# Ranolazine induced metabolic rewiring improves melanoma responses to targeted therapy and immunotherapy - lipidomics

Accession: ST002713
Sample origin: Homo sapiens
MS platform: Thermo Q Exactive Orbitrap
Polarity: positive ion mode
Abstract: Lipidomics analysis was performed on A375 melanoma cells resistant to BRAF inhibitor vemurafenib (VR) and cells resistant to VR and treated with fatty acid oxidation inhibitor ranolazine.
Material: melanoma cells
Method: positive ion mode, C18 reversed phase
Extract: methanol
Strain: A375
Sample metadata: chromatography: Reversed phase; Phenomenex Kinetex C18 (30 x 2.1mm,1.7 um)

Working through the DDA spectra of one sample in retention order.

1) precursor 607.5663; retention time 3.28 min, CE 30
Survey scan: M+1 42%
MAIN PEAKS (> 10 %): 57.071 [C4H9+] / 71.086 [C5H11+] / 607.566 [C39H75O4+ precursor] / 95.086 [C7H11+] / 85.102 [C6H13+] / 81.071 [C6H9+] / 97.102 [C7H13+] / 109.102 [C8H13+] / 83.086 [C6H11+] / 67.055 [C5H7+] / 123.117 [C9H15+] / 69.071 [C5H9+] / 111.117 [C8H15+] / 267.268 / 55.055 [C4H7+]. OTHER PEAKS (≤ 10 %): 137.133 [C10H17+] / 92.101 / 99.117 [C7H15+] / 125.133 / 113.133 / 59.061 / 165.163 / 151.148.
Annotation: Composition C39H75O4+; not identified further. Class: Glycerolipids. Confidence 1.00.

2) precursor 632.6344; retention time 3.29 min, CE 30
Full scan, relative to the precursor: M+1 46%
MAIN PEAKS (> 10 %): 264.269 [C18H34N+] / 282.279 [C18H36NO+] / 252.269. OTHER PEAKS (≤ 10 %): 266.284 / 82.066.
Annotation: [M+H-H2O]+ of Cer 18:1;O2/24:0, C42H83NO3 (rule-based lipid annotation).

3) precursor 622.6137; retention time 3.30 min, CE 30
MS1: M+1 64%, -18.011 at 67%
MAIN PEAKS (> 10 %): 264.268 / 92.104 / 282.279 / 236.238 [C16H30N+] / 88.113 [C5H14N+]. OTHER PEAKS (≤ 10 %): 252.267 / 572.815 / 134.011 / 410.349 / 317.339 / 235.039 / 68.901 / 69.071 [C5H9+] / 92.098 / 73.066 [C4H9O+].
Annotation: Lipid: Cer 18:1;O2/22:0 (C40H79NO3, [M+H]+).

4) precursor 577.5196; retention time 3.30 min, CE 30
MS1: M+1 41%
MAIN PEAKS (> 10 %): 95.086 [C7H11+] / 577.519 [C37H69O4+ precursor] / 57.071 [C4H9+] / 71.086 [C5H11+] / 81.071 [C6H9+] / 83.086 [C6H11+] / 69.071 [C5H9+] / 109.102 [C8H13+] / 85.102 [C6H13+] / 97.102 [C7H13+] / 67.055 [C5H7+] / 121.102 [C9H13+] / 135.117 [C10H15+] / 123.117 [C9H15+] / 55.055 [C4H7+] / 111.117 [C8H15+] / 265.252 / 239.237 [C16H31O+] / 93.070 [C7H9+] / 79.055 [C6H7+] / 107.086 [C8H11+]. OTHER PEAKS (≤ 10 %): 149.133 [C11H17+] / 137.133 [C10H17+] / 247.242 / 165.164 [C12H21+] / 151.149 [C11H19+] / 99.118 [C7H15+] / 92.105.
Annotation: Composition C37H69O4+; not identified further. Class: Glycerolipids. Confidence 1.00.

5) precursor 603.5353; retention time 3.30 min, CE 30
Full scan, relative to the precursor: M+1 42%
MAIN PEAKS (> 10 %): 95.086 [C7H11+] / 69.071 [C5H9+] / 81.071 [C6H9+] / 83.086 [C6H11+] / 603.535 [C39H71O4+ precursor] / 67.055 [C5H7+] / 121.102 [C9H13+] / 97.102 [C7H13+] / 109.102 [C8H13+] / 135.117 [C10H15+] / 55.055 [C4H7+] / 265.252 / 57.071 [C4H9+] / 93.071 [C7H9+] / 111.117 [C8H15+] / 107.086 [C8H11+] / 149.133 [C11H17+] / 123.117 [C9H15+] / 79.055 [C6H7+] / 92.102 / 71.086 [C5H11+] / 85.102 [C6H13+] / 247.241. OTHER PEAKS (≤ 10 %): 125.133 [C9H17+] / 151.148 [C11H19+] / 137.133 [C10H17+] / 153.128 [C10H17O+] / 165.164 [C12H21+].
Annotation: Composition C39H71O4+; not identified further. Class: Glycerolipids. Confidence 1.00.

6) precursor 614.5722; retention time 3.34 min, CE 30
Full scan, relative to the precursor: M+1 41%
MAIN PEAKS (> 10 %): 579.536 [C37H71O4+ (loss of H2O + NH3)] / 341.305 [C21H41O3+] / 313.275 [C19H37O3+] / 57.071 [C4H9+] / 71.086 [C5H11+] / 95.086 [C7H11+] / 85.102 [C6H13+] / 109.102 [C8H13+] / 97.102 [C7H13+] / 83.086 [C6H11+] / 81.071 [C6H9+] / 69.071 [C5H9+] / 123.117 [C9H15+] / 264.268 / 92.104. OTHER PEAKS (≤ 10 %): 67.055 [C5H7+] / 88.113 [C5H14N+] / 114.927 / 112.974 / 394.343 / 403.240 / 64.030 / 202.112 / 95.092.
Annotation: Level 3: DG 16:0_18:0 | C37H72O5 | [M+NH4]+. The spectrum gives chain length, not branching or attachment site.

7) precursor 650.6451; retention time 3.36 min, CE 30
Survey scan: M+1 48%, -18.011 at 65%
MAIN PEAKS (> 10 %): 264.269 [C18H34N+] / 282.279 [C18H36NO+] / 252.269 [C17H34N+]. OTHER PEAKS (≤ 10 %): 92.101.
Annotation: Level 3: Cer 18:1;O2/24:0 | C42H83NO3 | [M+H]+.

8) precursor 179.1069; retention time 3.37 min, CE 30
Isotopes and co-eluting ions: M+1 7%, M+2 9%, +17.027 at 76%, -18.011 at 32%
MAIN PEAKS (> 10 %): 179.106 [C11H15O2+ precursor] / 137.096 [C9H13O+ (loss of C2H2O)] / 161.097 [C11H13O+ (loss of H2O)] / 121.102 [C9H13+ (loss of C2H2O2)] / 95.086 [C7H11+ (loss of C4H4O2)] / 133.101 [C10H13+ (loss of CH2O2)] / 121.065 [C8H9O+ (loss of C3H6O)] / 123.081 [C8H11O+ (loss of C3H4O)] / 109.101 [C8H13+ (loss of C3H2O2)] / 136.089 [C9H12O+•] / 134.096 / 105.070 [C8H9+ (loss of C3H6O2)] / 151.112 [C10H15O+ (loss of CO)]. OTHER PEAKS (≤ 10 %): 149.984 / 109.065 [C7H9O+ (loss of C4H6O)] / 50.945.
Annotation: Composition C11H15O2+; not identified further. Class: Organooxygen compounds. Confidence 1.00.

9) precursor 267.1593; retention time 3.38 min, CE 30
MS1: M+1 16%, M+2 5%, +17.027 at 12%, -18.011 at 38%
MAIN PEAKS (> 10 %): 123.081 [C8H11O+] / 121.101 [C9H13+] / 169.085 / 109.065 [C7H9O+] / 98.985 / 163.113 [C11H15O+] / 165.180 / 102.073 / 77.920 / 68.019.
Annotation: Composition C15H23O4+; not identified further. Confidence 0.96.

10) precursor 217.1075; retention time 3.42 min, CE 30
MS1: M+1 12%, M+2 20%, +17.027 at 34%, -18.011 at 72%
MAIN PEAKS (> 10 %): 155.071 [C8H11O3+ (loss of C2H6O2)] / 173.081 [C8H13O4+ (loss of C2H4O)] / 217.107 [C10H17O5+ precursor] / 111.044 [C6H7O2+] / 114.092 / 89.060 [C4H9O2+] / 171.118 / 70.102.
Annotation: Composition C10H17O5+; not identified further. Confidence 0.95.
Chance of each structure: 0.14 bis(2-hydroxyethyl) hexanedioate, O=C(CCCCC(=O)OCCO)OCCO as [M+H-H2O]+; 0.14 Lactone G (AA-DEG), O=C1CCCCC(=O)OCCOCCO1 as [M+H]+; 0.10 6-[2-(2-hydroxyethoxy)ethoxy]-6-oxohexanoic acid, O=C(O)CCCCC(=O)OCCOCCO as [M+H-H2O]+; 0.62 none of these

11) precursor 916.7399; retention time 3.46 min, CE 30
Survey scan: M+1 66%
MAIN PEAKS (> 10 %): 67.055 [C5H7+] / 81.071 [C6H9+] / 95.086 [C7H11+] / 93.071 [C7H9+] / 109.102 [C8H13+] / 79.055 [C6H7+] / 91.055 [C7H7+] / 105.070 [C8H9+] / 121.102 [C9H13+] / 595.468 / 107.086 [C8H11+] / 159.117 / 119.085 [C9H11+] / 147.117 [C11H15+] / 92.104 / 285.243 [C17H33O3+] / 69.071 [C5H9+] / 71.086 [C5H11+] / 597.493 [C39H65O4+] / 117.070 [C9H9+] / 133.101 [C10H13+] / 437.465 / 517.248 / 203.179 / 95.076 / 143.085 / 269.226 / 674.571.
Annotation: Composition C59H98NO6+; not identified further. Class: Glycerolipids. Confidence 0.98.

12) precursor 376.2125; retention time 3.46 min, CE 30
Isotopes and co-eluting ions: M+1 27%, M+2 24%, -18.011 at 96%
MAIN PEAKS (> 10 %): 191.107 [C12H15O2+ (piece *C(C)(C)c1ccc(OCC2CO2)cc1)] / 135.081 [C9H11O+] / 209.118 [C12H17O3+ (piece *C(C)(C)c1ccc(OCC(O)CO)cc1)] / 92.106 / 161.096 [C11H13O+] / 92.099. OTHER PEAKS (≤ 10 %): 173.096 [C12H13O+] / 311.870 / 90.859 / 241.880 / 56.958.
Annotation: Bisphenol A (2,3-dihydroxypropyl) glycidyl ether, C21H26O5, [M+NH4]+, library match (level 2). SMILES C1(COc2ccc(C(C)(C)c3ccc(OCC(O)CO)cc3)cc2)CO1 Regioisomers cannot be ruled out by MS2.
